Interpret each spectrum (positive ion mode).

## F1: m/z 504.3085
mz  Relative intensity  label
93.070  9.9  C7H9+
95.085  10.3  C7H11+
107.085  8.4  C8H11+
109.101  5.7  C8H13+
120.966  23.0
121.101  10.7  C9H13+
123.117  4.3  C9H15+
125.000  6.9
129.054  10.8  C6H9O3+
131.085  5.1  C10H11+
135.117  8.7  C10H15+
140.143  8.6  C9H18N+
159.117  4.3  C12H15+
163.015  9.0  C5H8O4P+
164.008  21.8
181.026  5.4  C5H10O5P+
184.073  4.7
205.195  11.7  C15H25+
271.241  18.3  C20H31+
289.252  4.2  C20H33O+
332.294  5.1  C22H38NO+ (C3H9O6P lost)
339.291  5.0  C21H39O3+ (C4H8NO4P lost)
340.292  28.7
341.294  8.2
363.289  100.0  C23H39O3+ (C2H8NO4P lost)
445.271  36.9  C23H42O6P+ (C2H5NO lost)
460.251  22.3
461.255  7.8
What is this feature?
Lipid: LPE 20:3 (C25H46NO7P, [M+H]+). tR 20.6 min.

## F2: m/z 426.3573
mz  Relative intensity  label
95.086  7.0  C7H11+
97.101  5.7  C7H13+
107.085  2.2  C8H11+
109.101  5.7  C8H13+
111.116  2.7  C8H15+
121.101  7.3  C9H13+
123.117  3.0  C9H15+
125.096  1.9  C8H13O+
135.117  6.2  C10H15+
139.111  2.9  C9H15O+
144.102  19.6  C7H14NO2+
149.132  5.9  C11H17+
151.147  2.2  C11H19+
153.127  2.3  C10H17O+
163.148  3.2  C12H19+
177.164  1.9  C13H21+
191.178  1.9
241.144  1.7  C13H21O4+ (C12H27N lost)
247.241  4.7  C18H31+ (C7H17NO4 lost)
255.159  3.6  C14H23O4+ (C11H25N lost)
265.253  8.0  C18H33O+ (C7H15NO3 lost)
269.175  2.9  C15H25O4+ (C10H23N lost)
283.190  3.0  C16H27O4+ (C9H21N lost)
297.205  2.4  C17H29O4+ (C8H19N lost)
311.222  3.3  C18H31O4+ (C7H17N lost)
323.313  4.8
367.284  11.0  C22H39O4+ (C3H9N lost)
426.358  100.0  C25H48NO4+ precursor
Best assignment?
The ion is C25H48NO4+. Likely class: Fatty Acyls. (p = 1.00). tR 20.7 min.

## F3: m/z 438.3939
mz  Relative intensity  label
95.086  12.6  C7H11+
109.101  13.9  C8H13+
111.117  9.4  C8H15+
113.000  14.1
116.107  26.9
123.117  18.0  C9H15+
133.086  6.7
135.117  10.9  C10H15+
137.132  5.9  C10H17+
147.117  10.9  C11H15+
149.060  5.1  C9H9O2+
149.133  9.6  C11H17+
161.132  7.2  C12H17+
163.149  5.3  C12H19+
179.180  7.8  C13H23+
201.163  5.0  C15H21+
203.181  6.1
205.196  7.9  C15H25+
255.211  6.0
257.226  11.5
259.206  5.4
259.242  7.4
273.221  26.5
273.258  5.8
285.257  12.4
311.273  4.8
367.335  71.2  C27H43+ (H9NO3 lost)
385.346  100.0  C27H45O+ (2 H2O + NH3 lost)
Annotation?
The ion is C27H52NO3+. Likely class: Steroids and steroid derivatives. (p = 0.99). tR 21.0 min.

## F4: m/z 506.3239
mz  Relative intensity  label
93.070  3.3
95.086  15.9  C7H11+
97.101  5.9  C7H13+
107.085  3.4
109.101  10.7  C8H13+
121.101  6.9  C9H13+
123.117  4.9  C9H15+
133.101  3.0
135.117  4.8  C10H15+
291.268  5.5  C20H35O+
334.310  5.1  C22H40NO+ (C3H9O6P lost)
365.305  100.0  C23H41O3+ (C2H8NO4P lost)
446.271  3.5
447.273  3.2
Which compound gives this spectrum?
lysophosphatidylethanolamine; LPE 20:2; C25H48NO7P; [M+H]+. tR 21.9 min.

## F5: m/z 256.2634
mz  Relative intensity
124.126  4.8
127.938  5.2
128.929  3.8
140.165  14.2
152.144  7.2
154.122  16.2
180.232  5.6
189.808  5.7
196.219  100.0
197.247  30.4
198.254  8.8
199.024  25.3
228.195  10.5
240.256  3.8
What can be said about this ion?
The ion is C16H34NO+. (p = 0.94). tR 23.3 min.

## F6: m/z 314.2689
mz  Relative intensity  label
93.070  6.8  C7H9+
95.086  100.0  C7H11+
96.081  3.9
97.101  80.3  C7H13+
99.080  36.6  C6H11O+
107.086  6.7  C8H11+
109.101  70.6  C8H13+
111.117  37.8  C8H15+
113.096  22.3  C7H13O+
121.101  7.5  C9H13+ (C9H23NO3 lost)
123.117  43.3  C9H15+ (C9H21NO3 lost)
125.132  3.9
127.112  13.5  C8H15O+ (C10H21NO2 lost)
129.128  3.9
135.081  6.0  C9H11O+ (C9H25NO2 lost)
135.117  6.2  C10H15+ (C8H21NO3 lost)
137.132  22.9  C10H17+ (C8H19NO3 lost)
141.127  7.4  C9H17O+ (C9H19NO2 lost)
151.148  12.9  C11H19+ (C7H17NO3 lost)
165.164  6.1  C12H21+ (C6H15NO3 lost)
179.179  5.2  C13H23+ (C5H13NO3 lost)
201.127  7.7
249.258  10.3
267.268  6.0
278.248  9.4  C18H32NO+ (2 H2O lost)
296.258  9.3  C18H34NO2+ (H2O lost)
296.332  7.3
314.270  42.6  C18H36NO3+ precursor
What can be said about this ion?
The ion is C18H36NO3+. (p = 1.00). tR 23.5 min.

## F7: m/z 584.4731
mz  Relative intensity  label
97.101  6.9  C7H13+
103.039  15.8  C4H7O3+
111.117  4.5  C8H15+
117.091  9.8  C6H13O2+
123.117  4.9  C9H15+
133.086  100.0  C6H13O3+
177.112  20.8  C8H17O4+
309.279  16.8  C20H37O2+
310.282  3.9
384.347  4.8
Identity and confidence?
Likely formula C30H62O9 ([M+NH4]+, ion C30H66NO9+). (p = 0.92). tR 23.6 min.
Candidates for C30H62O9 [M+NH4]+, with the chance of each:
- CCCCCCCCCCCCCCOCCOCCOCCOCCOCCOCCOCCOCCO: 0.58
- other: 0.42

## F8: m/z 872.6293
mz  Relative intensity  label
133.086  13.0  C6H13O3+
309.279  100.0  C20H37O2+
Annotation?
Likely formula C44H86O15 ([M+NH4]+, ion C44H90NO15+). (p = 0.91). tR 24.1 min.
Candidates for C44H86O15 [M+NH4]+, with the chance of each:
- CCCCCCCCC=CCCCCCCCC(=O)OCCOCCOCCOCCOCCOCCOCCOCCOCCOCCOCCOCCOCCO (in silico): 0.20
- other: 0.80

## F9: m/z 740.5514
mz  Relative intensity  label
133.086  10.3  C6H13O3+
309.279  100.0  C20H37O2+
Identity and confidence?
Likely formula C38H74O12 ([M+NH4]+, ion C38H78NO12+). Likely class: Fatty Acyls. (p = 0.96). tR 24.9 min.
Candidates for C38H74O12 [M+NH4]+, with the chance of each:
- CCCCCCCCC=CCCCCCCCC(=O)OCCOCCOCCOCCOCCOCCOCCOCCOCCOCCO (in silico): 0.22
- other: 0.78

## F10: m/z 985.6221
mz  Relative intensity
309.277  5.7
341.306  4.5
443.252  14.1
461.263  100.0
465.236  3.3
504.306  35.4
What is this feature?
The ion is C46H96N2NaO14P2+. Likely class: Glycerophospholipids. (p = 0.97). tR 25.5 min.

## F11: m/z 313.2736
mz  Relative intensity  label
95.086  11.6  C7H11+
97.101  4.1  C7H13+
103.075  1.5  C5H11O2+
109.101  8.8  C8H13+
111.117  1.3  C8H15+
117.091  0.8  C6H13O2+ (C13H24O lost)
123.117  4.4  C9H15+ (C10H22O3 lost)
125.133  0.7  C9H17+ (C10H20O3 lost)
137.132  2.0  C10H17+ (C9H20O3 lost)
151.148  0.8  C11H19+ (C8H18O3 lost)
221.226  1.0  C16H29+ (C3H8O3 lost)
239.237  4.3  C16H31O+ (C3H6O2 lost)
257.247  12.2  C16H33O2+ (C3H4O lost)
268.272  0.7
313.273  100.0  C19H37O3+ precursor
Best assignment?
The ion is C19H37O3+. Likely class: Glycerolipids. (p = 1.00). tR 26.1 min.

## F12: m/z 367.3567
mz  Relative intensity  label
95.085  42.3  C7H11+
97.101  42.2  C7H13+
99.080  9.9  C6H11O+
107.085  7.5  C8H11+
109.101  51.0  C8H13+
111.117  36.8  C8H15+
113.096  6.8  C7H13O+
121.101  16.6  C9H13+
123.117  100.0  C9H15+
125.133  11.3  C9H17+
127.112  4.3  C8H15O+
135.117  13.2  C10H15+
137.132  33.0  C10H17+
139.112  8.0  C9H15O+
149.132  10.6  C11H17+
151.148  18.8  C11H19+
163.148  18.0  C12H19+
165.163  12.7  C12H21+
169.134  7.7
177.164  9.0  C13H21+ (C11H26O2 lost)
179.178  6.5
191.179  9.1  C14H23+ (C10H24O2 lost)
205.194  8.5
237.127  9.5
255.138  12.8
311.200  16.5
349.216  6.5
349.312  4.1
Identity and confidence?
Likely formula C24H46O2 ([M+H]+, ion C24H47O2+). (p = 0.94). tR 27.2 min.

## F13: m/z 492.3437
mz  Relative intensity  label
155.010  4.9  C3H8O5P+
320.331  100.0  C22H42N+ (C3H9O6P lost)
338.341  49.1  C22H44NO+ (C3H7O5P lost)
418.308  14.8  C22H45NO4P+ (C3H6O2 lost)
474.334  23.5  C25H49NO5P+ (H2O lost)
492.344  27.7  C25H51NO6P+ precursor
What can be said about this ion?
[M+H]+ of LPE O-20:2, C25H50NO6P. (p = 0.92). tR 28.4 min.

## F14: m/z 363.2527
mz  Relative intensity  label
95.086  10.6  C7H11+
97.101  8.9  C7H13+
109.101  15.4  C8H13+
111.080  4.7  C7H11O+
111.117  7.8  C8H15+
121.101  8.4  C9H13+
123.080  5.4  C8H11O+
123.117  13.2  C9H15+
125.095  4.6  C8H13O+
135.116  5.9  C10H15+
137.096  6.5  C9H13O+
137.133  7.3  C10H17+
139.112  4.3  C9H15O+
149.023  100.0  C8H5O3+
149.060  6.9  C9H9O2+
149.133  5.6  C11H17+
151.148  4.5  C11H19+
153.091  8.2  C9H13O2+
153.127  3.6
163.148  5.3  C12H19+
165.164  4.0
195.139  3.5
237.185  3.6
251.126  4.0
251.198  7.0
305.283  4.5
307.111  3.5
345.318  6.9
What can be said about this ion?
Likely formula C22H34O4 ([M+H]+, ion C22H35O4+). Likely class: Benzene and substituted derivatives. (p = 0.94). tR 29.0 min.

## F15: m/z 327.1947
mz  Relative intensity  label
105.033  7.2  C7H5O+ benzoyl
137.023  14.6  C7H5O3+ (C14H22 lost)
215.070  52.6  C13H11O3+ (C8H16 lost)
249.148  4.9  C15H21O3+ (C6H6 lost)
327.195  100.0  C21H27O3+ precursor
Annotation?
Octabenzone, CCCCCCCCOc1ccc(C(=O)c2ccccc2)c(O)c1; C21H26O3, [M+H]+. No standard was run. Likely class: Benzene and substituted derivatives. (p = 0.94). tR 30.2 min.
Candidates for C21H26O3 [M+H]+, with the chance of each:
- Octabenzone, CCCCCCCCOc1ccc(C(=O)c2ccccc2)c(O)c1: 0.94
- other: 0.06

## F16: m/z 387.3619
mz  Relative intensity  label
93.070  12.9  C7H9+
95.086  50.2  C7H11+
97.065  12.0  C6H9O+
97.101  15.6  C7H13+
107.086  33.6  C8H11+
109.101  50.4  C8H13+
111.117  12.0  C8H15+
119.085  14.9  C9H11+
121.101  33.0  C9H13+
123.117  36.0  C9H15+
133.101  17.5  C10H13+
135.117  32.6  C10H15+
137.132  14.0  C10H17+
147.117  24.7  C11H15+
149.132  34.7  C11H17+
161.132  31.1  C12H17+
163.148  20.5  C12H19+
175.148  29.5  C13H19+
189.164  13.5  C14H21+ (C13H26O lost)
205.195  12.7  C15H25+ (C12H22O lost)
219.211  17.0  C16H27+ (C11H20O lost)
233.190  17.4  C16H25O+ (C11H22 lost)
233.226  17.4  C17H29+ (C10H18O lost)
259.242  18.6  C19H31+ (C8H16O lost)
273.257  12.3  C20H33+ (C7H14O lost)
275.237  16.2  C19H31O+ (C8H16 lost)
287.273  26.0  C21H35+ (C6H12O lost)
387.363  100.0  C27H47O+ precursor
Which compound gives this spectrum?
The ion is C27H47O+. Likely class: Steroids and steroid derivatives. (p = 1.00). tR 36.9 min.

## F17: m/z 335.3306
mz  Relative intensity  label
95.086  12.5  C7H11+
97.065  9.6  C6H9O+
97.101  10.8  C7H13+
107.086  7.1  C8H11+
109.101  20.7  C8H13+
111.080  3.7  C7H11O+
111.117  10.8  C8H15+
121.101  10.2  C9H13+
123.117  23.1  C9H15+
125.096  12.0  C8H13O+
125.132  4.9  C9H17+
135.117  4.6  C10H15+
137.132  9.9  C10H17+ (C13H26O lost)
138.128  2.1
139.112  4.7  C9H15O+ (C14H28 lost)
149.132  10.2  C11H17+ (C12H26O lost)
151.148  6.0  C11H19+ (C12H24O lost)
153.127  2.3  C10H17O+ (C13H26 lost)
163.148  4.5  C12H19+ (C11H24O lost)
165.164  4.1  C12H21+ (C11H22O lost)
167.143  16.2  C11H19O+ (C12H24 lost)
177.164  6.0  C13H21+ (C10H22O lost)
181.159  3.3  C12H21O+ (C11H22 lost)
191.179  11.3  C14H23+ (C9H20O lost)
209.190  2.0  C14H25O+ (C9H18 lost)
291.303  2.2  C21H39+ (C2H4O lost)
317.320  9.0  C23H41+ (H2O lost)
335.331  100.0  C23H43O+ precursor
Best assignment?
The ion is C23H43O+. (p = 1.00). tR 37.9 min.

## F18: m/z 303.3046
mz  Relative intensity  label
93.070  9.7  C7H9+
95.086  19.4  C7H11+
97.101  4.8  C7H13+
107.086  13.6  C8H11+ (C14H28 lost)
109.101  14.2  C8H13+ (C14H26 lost)
111.117  2.5  C8H15+ (C14H24 lost)
121.101  30.0  C9H13+ (C13H26 lost)
123.117  8.2  C9H15+ (C13H24 lost)
135.117  39.0  C10H15+ (C12H24 lost)
137.132  4.2  C10H17+ (C12H22 lost)
149.133  28.7  C11H17+ (C11H22 lost)
151.148  2.2  C11H19+ (C11H20 lost)
163.148  16.4  C12H19+ (C10H20 lost)
165.164  1.3
177.164  9.7  C13H21+ (C9H18 lost)
191.180  6.7  C14H23+ (C8H16 lost)
205.195  5.5  C15H25+ (C7H14 lost)
207.211  1.7  C15H27+ (C7H12 lost)
219.211  4.9  C16H27+ (C6H12 lost)
221.226  2.8  C16H29+ (C6H10 lost)
233.226  5.2  C17H29+ (C5H10 lost)
235.242  1.3
247.242  5.7  C18H31+ (C4H8 lost)
261.258  3.0  C19H33+ (C3H6 lost)
303.305  100.0  C22H39+ precursor
What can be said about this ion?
The ion is C22H39+. (p = 1.00). tR 39.6 min.
Candidates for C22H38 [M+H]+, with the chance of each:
- CCC=CCC=CCC=CCC=CCCCCCCCCC (in silico): 0.11
- other: 0.89

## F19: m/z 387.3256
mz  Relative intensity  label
173.096  25.6  C12H13O+
177.091  4.0
201.127  100.0  C14H17O+ (C12H26O lost)
219.138  7.5  C14H19O2+ (C12H24 lost)
243.174  4.4  C17H23O+ (C9H20O lost)
387.326  98.5  C26H43O2+ precursor
Which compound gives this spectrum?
Best ion formula, uncertain: C26H43O2+. (p = 0.64). tR 42.4 min.

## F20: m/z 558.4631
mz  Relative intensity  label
208.144  4.6  C11H18N3O+
209.128  16.1  C11H17N2O2+
218.129  5.4  C12H16N3O+
292.202  92.8  C16H26N3O2+
474.405  6.4  C29H52N3O2+ (C5H8O lost)
475.389  4.4  C29H51N2O3+ (C5H9N lost)
484.389  12.3  C30H50N3O2+ (C4H10O lost)
540.452  24.5  C34H58N3O2+ (H2O lost)
558.463  100.0  C34H60N3O3+ precursor
Best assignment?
Likely formula C34H59N3O3 ([M+H]+, ion C34H60N3O3+). (p = 0.95). tR 42.8 min.

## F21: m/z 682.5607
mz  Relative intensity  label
252.268  14.3  C17H34N+
264.268  100.0  C18H34N+
282.279  11.9  C18H36NO+
What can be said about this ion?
Likely formula C40H77NO8 ([M+H-H2O]+, ion C40H76NO7+). Likely class: Sphingolipids. (p = 0.99). tR 42.9 min.

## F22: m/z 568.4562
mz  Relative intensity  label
123.117  23.7  C9H15+
311.294  9.5  C20H39O2+
328.321  4.0
368.352  100.0  C23H46NO2+
394.368  4.8  C25H48NO2+ (C8H14O4 lost)
568.456  33.6  C33H62NO6+ precursor
Which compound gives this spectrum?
Best ion formula, uncertain: C33H62NO6+. (p = 0.85). tR 44.5 min.

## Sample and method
Species: Homo sapiens
Mass spectrometer: LTQ Orbitrap Velos
Material: primary human airway epithelial cells
Method: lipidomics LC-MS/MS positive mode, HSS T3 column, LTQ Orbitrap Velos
Time: 48 h
Treatment: icMERS-CoV infection
Project: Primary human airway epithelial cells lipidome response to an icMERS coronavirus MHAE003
